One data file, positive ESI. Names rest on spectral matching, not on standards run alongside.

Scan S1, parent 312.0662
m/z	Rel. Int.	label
70.0401	100
125.0154	17	C7H6Cl+ chlorobenzyl
189.0469	4	C12H10Cl+
312.0666	67	C14H16Cl2N3O+ precursor
Neutral formula C14H15Cl2N3O ([M+H]+); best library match Prothioconazole-desthio, SMILES OC(Cc1ccccc1Cl)(Cn1cncn1)C1(Cl)CC1. Eluted at 18.2 min.

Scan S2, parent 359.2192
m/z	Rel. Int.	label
93.0701	3	C7H9+
95.0858	4	C7H11+
107.0857	4	C8H11+
109.1016	4	C8H13+
145.1017	4	C11H13+
226.2170	5
299.2020	3	C20H27O2+ (H5NaO2 lost)
313.2168	4
327.1596	3
327.1949	6	C19H28NaO3+ (CH4O lost)
341.1754	7
341.2097	11	C20H30NaO3+ (H2O lost)
341.2484	3
359.2199	100	C20H32NaO4+ precursor
Composition C20H32NaO4+; not identified further. (p = 0.91). Eluted at 18.3 min.
Possible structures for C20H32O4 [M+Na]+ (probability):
Prostaglandin A1, CCCCCC(O)C=CC1C=CC(=O)C1CCCCCCC(=O)O, p=0.26
PGB1, CCCCCC(O)C=CC1=C(CCCCCCC(=O)O)C(=O)CC1, p=0.09
CC1=CCC2C(C)(CO)CCCC2(C)C12CCC(C)(CC(=O)O)O2, p=0.04
none of these, p=0.61

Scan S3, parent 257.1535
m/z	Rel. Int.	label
155.0858	7	C12H11+
159.1172	9	C12H15+ (C5H6O2 lost)
169.1014	8	C13H13+ (C4H8O2 lost)
197.0966	10	C14H13O+ (C3H8O lost)
197.1327	16	C15H17+ (C2H4O2 lost)
199.1120	12	C14H15O+ (C3H6O lost)
201.1275	13	C14H17O+ (C3H4O lost)
211.1484	20	C16H19+ (CH2O2 lost)
215.1069	9	C14H15O2+ (C3H6 lost)
229.1589	55	C16H21O+ (CO lost)
239.1433	19	C17H19O+ (H2O lost)
239.1797	9
240.0968	9
257.1530	100	C17H21O2+ precursor
Composition C17H21O2+; not identified further. (p = 0.99). Eluted at 18.3 min.

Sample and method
Acquired on: Q Exactive HF
Setting: river, Luxembourg monitoring
Material: river surface water
Method: LC-HRMS Q Exactive HF, positive mode
Extract: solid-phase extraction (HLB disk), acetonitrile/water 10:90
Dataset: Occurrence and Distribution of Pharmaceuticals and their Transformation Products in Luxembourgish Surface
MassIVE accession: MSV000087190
